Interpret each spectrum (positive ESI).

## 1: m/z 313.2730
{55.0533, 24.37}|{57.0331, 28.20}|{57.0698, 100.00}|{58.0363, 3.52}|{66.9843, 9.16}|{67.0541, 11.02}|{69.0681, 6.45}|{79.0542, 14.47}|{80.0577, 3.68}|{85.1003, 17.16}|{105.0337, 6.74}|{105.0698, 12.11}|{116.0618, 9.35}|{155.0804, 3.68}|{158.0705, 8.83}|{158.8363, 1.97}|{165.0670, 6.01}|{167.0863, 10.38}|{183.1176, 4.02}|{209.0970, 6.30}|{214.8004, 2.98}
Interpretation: Composition C19H37O3+; not identified further. Elutes at 373 s.
Possible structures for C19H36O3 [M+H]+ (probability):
  0.09 Glycidyl Palmitate, CCCCCCCCCCCCCCCC(=O)OCC1CO1
  0.91 not listed
Assigned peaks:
  55.0533 C4H7+
  57.0331 C3H5O+
  57.0698 C4H9+
  67.0541 C5H7+
  79.0542 C6H7+
  85.1003 C6H13+
  105.0698 C8H9+

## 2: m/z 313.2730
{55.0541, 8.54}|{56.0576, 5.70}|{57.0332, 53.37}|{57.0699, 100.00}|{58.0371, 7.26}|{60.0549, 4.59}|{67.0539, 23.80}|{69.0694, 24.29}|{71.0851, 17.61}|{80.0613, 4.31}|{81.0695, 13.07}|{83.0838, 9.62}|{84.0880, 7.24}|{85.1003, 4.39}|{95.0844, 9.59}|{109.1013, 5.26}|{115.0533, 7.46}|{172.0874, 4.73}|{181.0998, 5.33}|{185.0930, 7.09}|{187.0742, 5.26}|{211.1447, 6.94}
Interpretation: Composition C19H37O3+; not identified further. Elutes at 374 s.
Possible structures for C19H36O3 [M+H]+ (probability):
  0.09 Glycidyl Palmitate, CCCCCCCCCCCCCCCC(=O)OCC1CO1
  0.91 not listed
Assigned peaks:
  55.0541 C4H7+
  57.0332 C3H5O+
  57.0699 C4H9+
  67.0539 C5H7+
  69.0694 C5H9+
  71.0851 C5H11+
  81.0695 C6H9+
  85.1003 C6H13+
  109.1013 C8H13+

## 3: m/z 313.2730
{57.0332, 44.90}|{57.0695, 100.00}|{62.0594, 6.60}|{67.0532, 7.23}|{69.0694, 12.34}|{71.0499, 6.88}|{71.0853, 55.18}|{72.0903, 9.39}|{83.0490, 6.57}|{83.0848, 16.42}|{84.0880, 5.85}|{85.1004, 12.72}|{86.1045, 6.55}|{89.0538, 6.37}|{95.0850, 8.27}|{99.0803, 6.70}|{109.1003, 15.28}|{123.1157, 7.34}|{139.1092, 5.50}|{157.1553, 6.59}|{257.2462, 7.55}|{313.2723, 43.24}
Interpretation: Composition C19H37O3+; not identified further. Elutes at 375 s.
Assigned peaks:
  57.0332 C3H5O+
  57.0695 C4H9+
  67.0532 C5H7+
  69.0694 C5H9+
  71.0499 C4H7O+
  71.0853 C5H11+
  83.0490 C5H7O+
  83.0848 C6H11+
  85.1004 C6H13+
  95.0850 C7H11+
  99.0803 C6H11O+
  109.1003 C8H13+
  257.2462 C16H33O2+ (C3H4O lost)
  313.2723 C19H37O3+ (precursor)

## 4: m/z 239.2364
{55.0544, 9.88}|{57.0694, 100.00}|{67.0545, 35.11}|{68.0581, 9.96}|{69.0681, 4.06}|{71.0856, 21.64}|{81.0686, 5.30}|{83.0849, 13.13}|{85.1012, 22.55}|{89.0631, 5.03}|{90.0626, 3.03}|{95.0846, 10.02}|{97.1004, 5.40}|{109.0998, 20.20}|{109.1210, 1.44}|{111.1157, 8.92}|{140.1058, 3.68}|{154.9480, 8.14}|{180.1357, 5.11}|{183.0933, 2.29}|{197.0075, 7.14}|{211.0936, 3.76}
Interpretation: Composition C16H31O+; not identified further. Class: Fatty Acyls. Elutes at 376 s.
Assigned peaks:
  55.0544 C4H7+
  57.0694 C4H9+
  67.0545 C5H7+
  71.0856 C5H11+
  83.0849 C6H11+
  85.1012 C6H13+
  95.0846 C7H11+
  97.1004 C7H13+

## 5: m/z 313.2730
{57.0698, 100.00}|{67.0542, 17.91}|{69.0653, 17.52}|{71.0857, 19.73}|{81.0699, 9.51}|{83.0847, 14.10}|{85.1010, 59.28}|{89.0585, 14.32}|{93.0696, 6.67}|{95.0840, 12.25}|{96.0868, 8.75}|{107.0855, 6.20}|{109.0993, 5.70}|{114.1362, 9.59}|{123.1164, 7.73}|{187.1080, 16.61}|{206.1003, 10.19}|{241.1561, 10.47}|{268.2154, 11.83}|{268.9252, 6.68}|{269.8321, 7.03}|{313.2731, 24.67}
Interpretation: Composition C19H37O3+; not identified further. Elutes at 376 s.
Assigned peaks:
  57.0698 C4H9+
  67.0542 C5H7+
  71.0857 C5H11+
  81.0699 C6H9+
  83.0847 C6H11+
  85.1010 C6H13+
  93.0696 C7H9+
  107.0855 C8H11+
  123.1164 C9H15+
  313.2731 C19H37O3+ (precursor)

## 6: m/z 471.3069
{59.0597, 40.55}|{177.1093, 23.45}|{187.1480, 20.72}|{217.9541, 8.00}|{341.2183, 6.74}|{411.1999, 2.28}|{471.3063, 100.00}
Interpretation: Not annotated. Elutes at 414 s.

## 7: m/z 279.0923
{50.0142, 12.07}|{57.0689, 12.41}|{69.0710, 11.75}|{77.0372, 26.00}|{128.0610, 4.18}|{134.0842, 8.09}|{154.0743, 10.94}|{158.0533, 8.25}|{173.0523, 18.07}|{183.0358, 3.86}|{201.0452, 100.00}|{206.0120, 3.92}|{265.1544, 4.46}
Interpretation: C18H15OP, seen as [M+H]+; assigned to Triphenylphosphine oxide, O=P(c1ccccc1)(c1ccccc1)c1ccccc1. Class: Benzene and substituted derivatives. Elutes at 418 s.
Possible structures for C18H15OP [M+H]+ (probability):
  1.00 Triphenylphosphine oxide, O=P(c1ccccc1)(c1ccccc1)c1ccccc1
  0.00 not listed
Assigned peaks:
  201.0452 C12H10OP+ (piece *P(=O)(c1ccccc1)c1ccccc1)

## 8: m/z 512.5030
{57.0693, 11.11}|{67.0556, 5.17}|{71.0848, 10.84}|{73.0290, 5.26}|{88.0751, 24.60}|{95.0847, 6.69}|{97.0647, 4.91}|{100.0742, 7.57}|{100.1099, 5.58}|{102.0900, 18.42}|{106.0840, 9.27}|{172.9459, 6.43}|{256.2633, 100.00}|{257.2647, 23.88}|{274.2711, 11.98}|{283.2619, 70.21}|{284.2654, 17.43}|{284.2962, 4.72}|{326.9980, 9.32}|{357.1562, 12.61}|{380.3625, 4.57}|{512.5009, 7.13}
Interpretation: Composition C32H66NO3+; not identified further. Elutes at 435 s.
Assigned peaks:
  57.0693 C4H9+
  71.0848 C5H11+
  73.0290 C3H5O2+
  88.0751 C4H10NO+
  95.0847 C7H11+
  97.0647 C6H9O+
  256.2633 C16H34NO+
  283.2619 C18H35O2+
  284.2962 C18H38NO+
  512.5009 C32H66NO3+ (precursor)

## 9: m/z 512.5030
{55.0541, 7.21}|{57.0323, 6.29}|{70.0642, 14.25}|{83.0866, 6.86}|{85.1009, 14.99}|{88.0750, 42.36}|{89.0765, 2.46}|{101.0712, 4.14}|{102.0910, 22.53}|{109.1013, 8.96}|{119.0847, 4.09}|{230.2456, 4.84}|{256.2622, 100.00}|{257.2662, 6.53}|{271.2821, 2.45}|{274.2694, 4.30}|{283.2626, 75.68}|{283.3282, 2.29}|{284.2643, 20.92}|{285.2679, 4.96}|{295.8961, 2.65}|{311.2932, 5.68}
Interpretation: Composition C32H66NO3+; not identified further. Elutes at 442 s.
Assigned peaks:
  55.0541 C4H7+
  70.0642 C4H8N+
  85.1009 C6H13+
  88.0750 C4H10NO+
  102.0910 C5H12NO+
  109.1013 C8H13+
  119.0847 C9H11+
  256.2622 C16H34NO+
  283.2626 C18H35O2+
  311.2932 C20H39O2+

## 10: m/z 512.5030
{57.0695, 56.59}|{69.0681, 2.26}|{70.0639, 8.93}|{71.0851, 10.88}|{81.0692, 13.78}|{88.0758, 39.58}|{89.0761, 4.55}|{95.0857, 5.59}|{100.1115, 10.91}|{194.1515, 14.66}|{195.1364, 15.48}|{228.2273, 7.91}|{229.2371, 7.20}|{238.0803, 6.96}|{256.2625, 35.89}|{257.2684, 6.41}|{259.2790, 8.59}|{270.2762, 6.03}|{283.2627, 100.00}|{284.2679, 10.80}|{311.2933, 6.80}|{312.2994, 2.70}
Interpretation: Composition C32H66NO3+; not identified further. Class: Fatty Acyls. Elutes at 445 s.
Assigned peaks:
  57.0695 C4H9+
  71.0851 C5H11+
  81.0692 C6H9+
  95.0857 C7H11+
  256.2625 C16H34NO+
  283.2627 C18H35O2+
  311.2933 C20H39O2+

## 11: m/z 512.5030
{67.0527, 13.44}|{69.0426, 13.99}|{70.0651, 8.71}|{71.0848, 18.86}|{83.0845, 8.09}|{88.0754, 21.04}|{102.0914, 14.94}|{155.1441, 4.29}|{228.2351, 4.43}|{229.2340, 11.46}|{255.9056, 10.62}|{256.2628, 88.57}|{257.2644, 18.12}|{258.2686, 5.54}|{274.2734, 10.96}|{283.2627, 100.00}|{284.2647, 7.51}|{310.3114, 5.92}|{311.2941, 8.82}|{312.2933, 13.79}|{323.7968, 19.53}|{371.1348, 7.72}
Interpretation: Composition C32H66NO3+; not identified further. Elutes at 446 s.
Assigned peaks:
  70.0651 C4H8N+
  71.0848 C5H11+
  83.0845 C6H11+
  88.0754 C4H10NO+
  102.0914 C5H12NO+
  256.2628 C16H34NO+
  274.2734 C16H36NO2+
  283.2627 C18H35O2+
  310.3114 C20H40NO+
  311.2941 C20H39O2+

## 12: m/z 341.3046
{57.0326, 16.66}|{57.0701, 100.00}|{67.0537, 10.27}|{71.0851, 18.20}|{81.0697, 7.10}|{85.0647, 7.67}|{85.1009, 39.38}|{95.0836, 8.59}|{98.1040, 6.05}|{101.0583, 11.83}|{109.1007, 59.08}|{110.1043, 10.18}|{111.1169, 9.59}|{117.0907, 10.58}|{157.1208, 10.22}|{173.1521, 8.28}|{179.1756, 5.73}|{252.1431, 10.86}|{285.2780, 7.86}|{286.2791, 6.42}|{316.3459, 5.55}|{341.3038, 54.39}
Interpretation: Composition C21H41O3+; not identified further. Class: Glycerolipids. Elutes at 447 s.
Assigned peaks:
  57.0326 C3H5O+
  57.0701 C4H9+
  67.0537 C5H7+
  71.0851 C5H11+
  81.0697 C6H9+
  85.0647 C5H9O+
  85.1009 C6H13+
  109.1007 C8H13+
  111.1169 C8H15+
  117.0907 C6H13O2+
  285.2780 C18H37O2+ (C3H4O lost)
  341.3038 C21H41O3+ (precursor)

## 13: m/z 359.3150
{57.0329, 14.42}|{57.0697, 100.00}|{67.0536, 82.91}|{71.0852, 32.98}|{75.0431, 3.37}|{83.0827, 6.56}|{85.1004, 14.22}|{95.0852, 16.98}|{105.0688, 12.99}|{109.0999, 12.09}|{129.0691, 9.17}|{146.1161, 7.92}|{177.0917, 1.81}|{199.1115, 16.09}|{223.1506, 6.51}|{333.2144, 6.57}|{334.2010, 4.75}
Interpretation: [M+H]+ of C21H42O4. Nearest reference: MG 18:0; the fit is partial. Branching and the place of the chain on the backbone are not determined. Compound class: monoacylglycerol. Elutes at 448 s.
Assigned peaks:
  57.0329 C3H5O+
  57.0697 C4H9+
  67.0536 C5H7+
  71.0852 C5H11+
  75.0431 C3H7O2+
  85.1004 C6H13+
  95.0852 C7H11+

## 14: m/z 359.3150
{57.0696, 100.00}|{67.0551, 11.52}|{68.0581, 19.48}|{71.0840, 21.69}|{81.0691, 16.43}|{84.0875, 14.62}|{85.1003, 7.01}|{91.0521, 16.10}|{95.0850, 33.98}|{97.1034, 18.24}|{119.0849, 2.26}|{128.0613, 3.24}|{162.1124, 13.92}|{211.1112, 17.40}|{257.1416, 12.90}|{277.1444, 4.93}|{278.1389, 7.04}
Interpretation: Composition C21H43O4+; not identified further. Elutes at 449 s.
Assigned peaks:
  57.0696 C4H9+
  67.0551 C5H7+
  81.0691 C6H9+
  85.1003 C6H13+
  95.0850 C7H11+

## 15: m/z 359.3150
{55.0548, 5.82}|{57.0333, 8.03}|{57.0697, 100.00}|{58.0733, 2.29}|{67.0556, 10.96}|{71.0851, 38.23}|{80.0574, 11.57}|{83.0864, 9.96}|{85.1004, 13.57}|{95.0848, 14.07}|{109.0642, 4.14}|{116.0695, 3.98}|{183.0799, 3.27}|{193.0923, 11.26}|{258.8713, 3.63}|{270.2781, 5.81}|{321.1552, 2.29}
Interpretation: [M+H]+ of MG 18:0, C21H42O4. Elutes at 456 s.
Assigned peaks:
  55.0548 C4H7+
  57.0333 C3H5O+
  57.0697 C4H9+
  71.0851 C5H11+
  83.0864 C6H11+
  85.1004 C6H13+
  95.0848 C7H11+
  109.0642 C7H9O+

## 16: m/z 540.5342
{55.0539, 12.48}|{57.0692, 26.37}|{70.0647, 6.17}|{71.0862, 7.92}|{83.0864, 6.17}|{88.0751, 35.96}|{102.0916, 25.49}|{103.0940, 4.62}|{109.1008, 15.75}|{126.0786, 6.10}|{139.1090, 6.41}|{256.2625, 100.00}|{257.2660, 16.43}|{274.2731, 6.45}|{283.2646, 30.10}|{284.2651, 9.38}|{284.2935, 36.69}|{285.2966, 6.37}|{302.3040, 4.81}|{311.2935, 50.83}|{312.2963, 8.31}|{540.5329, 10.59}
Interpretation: Composition C34H70NO3+; not identified further. Elutes at 475 s.
Assigned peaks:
  55.0539 C4H7+
  57.0692 C4H9+
  70.0647 C4H8N+
  71.0862 C5H11+
  83.0864 C6H11+
  88.0751 C4H10NO+
  102.0916 C5H12NO+
  109.1008 C8H13+
  256.2625 C16H34NO+
  274.2731 C16H36NO2+
  284.2935 C18H38NO+
  302.3040 C18H40NO2+
  311.2935 C20H39O2+
  540.5329 C34H70NO3+ (precursor)

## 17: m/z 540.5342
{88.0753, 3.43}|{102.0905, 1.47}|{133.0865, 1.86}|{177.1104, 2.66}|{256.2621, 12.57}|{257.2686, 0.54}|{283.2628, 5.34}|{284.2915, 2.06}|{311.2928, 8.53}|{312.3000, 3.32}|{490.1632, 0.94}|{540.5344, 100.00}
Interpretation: Composition C34H70NO3+; not identified further. Elutes at 477 s.
Assigned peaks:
  88.0753 C4H10NO+
  102.0905 C5H12NO+
  256.2621 C16H34NO+
  283.2628 C18H35O2+
  311.2928 C20H39O2+
  540.5344 C34H70NO3+ (precursor)

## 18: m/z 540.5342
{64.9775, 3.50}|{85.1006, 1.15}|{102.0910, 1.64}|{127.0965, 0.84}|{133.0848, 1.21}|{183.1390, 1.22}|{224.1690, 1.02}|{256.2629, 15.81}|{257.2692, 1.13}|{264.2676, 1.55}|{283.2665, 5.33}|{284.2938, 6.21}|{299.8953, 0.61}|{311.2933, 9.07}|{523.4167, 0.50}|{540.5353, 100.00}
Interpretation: Composition C34H70NO3+; not identified further. Elutes at 478 s.
Assigned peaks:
  85.1006 C6H13+
  102.0910 C5H12NO+
  256.2629 C16H34NO+
  264.2676 C18H34N+
  284.2938 C18H38NO+
  311.2933 C20H39O2+
  540.5353 C34H70NO3+ (precursor)

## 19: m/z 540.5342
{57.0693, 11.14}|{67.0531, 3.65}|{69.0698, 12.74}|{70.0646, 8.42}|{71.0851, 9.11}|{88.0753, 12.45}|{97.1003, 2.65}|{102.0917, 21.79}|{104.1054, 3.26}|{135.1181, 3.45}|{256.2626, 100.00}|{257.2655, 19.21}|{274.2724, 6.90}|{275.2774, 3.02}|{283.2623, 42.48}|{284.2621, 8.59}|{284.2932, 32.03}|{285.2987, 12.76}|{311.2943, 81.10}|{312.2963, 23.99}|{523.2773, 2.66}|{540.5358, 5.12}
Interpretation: Composition C34H70NO3+; not identified further. Elutes at 478 s.
Assigned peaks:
  57.0693 C4H9+
  69.0698 C5H9+
  70.0646 C4H8N+
  71.0851 C5H11+
  88.0753 C4H10NO+
  102.0917 C5H12NO+
  256.2626 C16H34NO+
  274.2724 C16H36NO2+
  283.2623 C18H35O2+
  284.2932 C18H38NO+
  311.2943 C20H39O2+
  540.5358 C34H70NO3+ (precursor)

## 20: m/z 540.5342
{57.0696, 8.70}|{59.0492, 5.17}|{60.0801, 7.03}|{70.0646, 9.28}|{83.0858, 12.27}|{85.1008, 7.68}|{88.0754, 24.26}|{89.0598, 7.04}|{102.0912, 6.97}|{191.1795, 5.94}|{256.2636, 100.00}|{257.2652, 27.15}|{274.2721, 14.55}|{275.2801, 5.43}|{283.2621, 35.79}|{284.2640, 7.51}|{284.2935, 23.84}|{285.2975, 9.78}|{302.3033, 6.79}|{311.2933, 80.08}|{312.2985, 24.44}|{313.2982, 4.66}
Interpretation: Composition C34H70NO3+; not identified further. Elutes at 479 s.
Assigned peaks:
  57.0696 C4H9+
  59.0492 C3H7O+
  60.0801 C3H10N+
  70.0646 C4H8N+
  83.0858 C6H11+
  85.1008 C6H13+
  88.0754 C4H10NO+
  102.0912 C5H12NO+
  191.1795 C14H23+
  256.2636 C16H34NO+
  283.2621 C18H35O2+
  284.2935 C18H38NO+
  311.2933 C20H39O2+

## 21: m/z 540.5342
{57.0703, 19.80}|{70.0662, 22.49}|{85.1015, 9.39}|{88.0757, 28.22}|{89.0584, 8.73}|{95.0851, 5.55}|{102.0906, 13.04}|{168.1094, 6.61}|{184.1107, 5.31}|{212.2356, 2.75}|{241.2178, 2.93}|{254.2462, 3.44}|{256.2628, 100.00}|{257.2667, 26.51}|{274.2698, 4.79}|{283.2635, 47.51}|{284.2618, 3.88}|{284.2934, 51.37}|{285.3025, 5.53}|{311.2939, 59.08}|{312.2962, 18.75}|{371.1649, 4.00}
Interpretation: Composition C34H70NO3+; not identified further. Elutes at 481 s.
Assigned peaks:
  57.0703 C4H9+
  85.1015 C6H13+
  88.0757 C4H10NO+
  95.0851 C7H11+
  102.0906 C5H12NO+
  256.2628 C16H34NO+
  283.2635 C18H35O2+
  284.2934 C18H38NO+
  311.2939 C20H39O2+

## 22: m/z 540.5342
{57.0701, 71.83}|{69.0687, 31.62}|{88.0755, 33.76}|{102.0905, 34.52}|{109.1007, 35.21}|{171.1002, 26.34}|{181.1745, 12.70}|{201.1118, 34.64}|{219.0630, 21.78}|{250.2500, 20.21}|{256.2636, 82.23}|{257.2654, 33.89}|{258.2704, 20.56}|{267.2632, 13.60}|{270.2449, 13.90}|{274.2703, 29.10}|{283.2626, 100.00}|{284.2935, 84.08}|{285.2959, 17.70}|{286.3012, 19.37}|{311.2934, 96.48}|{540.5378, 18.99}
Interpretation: Composition C34H70NO3+; not identified further. Elutes at 489 s.
Possible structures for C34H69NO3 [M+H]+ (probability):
  0.07 2-[dodecyl(2-hydroxyethyl)amino]ethyl octadecanoate, CCCCCCCCCCCCCCCCCC(=O)OCCN(CCO)CCCCCCCCCCCC
  0.04 N-[(2S,3S,5S)-3,5-dihydroxyoctadecan-2-yl]hexadecanamide, CCCCCCCCCCCCCCCC(=O)NC(C)C(O)CC(O)CCCCCCCCCCCCC
  0.89 not listed
Assigned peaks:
  57.0701 C4H9+
  88.0755 C4H10NO+
  102.0905 C5H12NO+
  109.1007 C8H13+
  256.2636 C16H34NO+
  283.2626 C18H35O2+
  284.2935 C18H38NO+
  311.2934 C20H39O2+
  540.5378 C34H70NO3+ (precursor)

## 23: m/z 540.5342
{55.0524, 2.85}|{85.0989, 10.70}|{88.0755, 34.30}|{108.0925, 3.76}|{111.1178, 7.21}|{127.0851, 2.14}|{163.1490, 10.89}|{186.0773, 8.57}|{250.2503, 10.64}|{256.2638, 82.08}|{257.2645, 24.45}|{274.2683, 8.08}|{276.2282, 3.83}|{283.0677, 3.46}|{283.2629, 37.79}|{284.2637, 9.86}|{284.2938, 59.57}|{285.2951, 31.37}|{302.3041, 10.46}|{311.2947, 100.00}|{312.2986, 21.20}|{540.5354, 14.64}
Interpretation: Composition C34H70NO3+; not identified further. Elutes at 490 s.
Assigned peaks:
  88.0755 C4H10NO+
  163.1490 C12H19+
  256.2638 C16H34NO+
  283.2629 C18H35O2+
  284.2938 C18H38NO+
  302.3041 C18H40NO2+
  311.2947 C20H39O2+
  540.5354 C34H70NO3+ (precursor)

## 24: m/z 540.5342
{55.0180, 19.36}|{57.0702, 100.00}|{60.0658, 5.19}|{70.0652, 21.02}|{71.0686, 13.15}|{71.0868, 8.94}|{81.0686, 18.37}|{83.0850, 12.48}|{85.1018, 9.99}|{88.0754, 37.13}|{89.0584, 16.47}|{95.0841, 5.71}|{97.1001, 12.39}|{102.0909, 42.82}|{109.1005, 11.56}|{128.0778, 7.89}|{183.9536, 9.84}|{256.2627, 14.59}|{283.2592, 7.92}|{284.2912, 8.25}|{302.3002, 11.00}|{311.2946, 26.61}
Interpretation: Composition C34H70NO3+; not identified further. Elutes at 491 s.
Assigned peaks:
  55.0180 C3H3O+
  57.0702 C4H9+
  83.0850 C6H11+
  85.1018 C6H13+
  97.1001 C7H13+
  109.1005 C8H13+
  256.2627 C16H34NO+
  311.2946 C20H39O2+

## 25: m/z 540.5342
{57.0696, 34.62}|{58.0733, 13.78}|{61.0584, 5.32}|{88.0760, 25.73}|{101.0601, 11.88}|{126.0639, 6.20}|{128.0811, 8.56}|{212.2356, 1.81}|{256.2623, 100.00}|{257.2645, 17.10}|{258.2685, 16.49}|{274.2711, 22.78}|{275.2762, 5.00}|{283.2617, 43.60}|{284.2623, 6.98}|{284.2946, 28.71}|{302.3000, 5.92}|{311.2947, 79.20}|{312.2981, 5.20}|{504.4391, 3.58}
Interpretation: Composition C34H70NO3+; not identified further. Elutes at 496 s.
Assigned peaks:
  57.0696 C4H9+
  88.0760 C4H10NO+
  101.0601 C5H9O2+
  256.2623 C16H34NO+
  283.2617 C18H35O2+
  284.2946 C18H38NO+
  311.2947 C20H39O2+

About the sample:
Organism or sample type: Tunicata
Instrument: 6545 Q-TOF LC/MS
Preparation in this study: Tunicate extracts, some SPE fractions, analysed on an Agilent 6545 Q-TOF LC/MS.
Material: tunicate
Method: Agilent 6545 Q-TOF LC/MS
Dataset: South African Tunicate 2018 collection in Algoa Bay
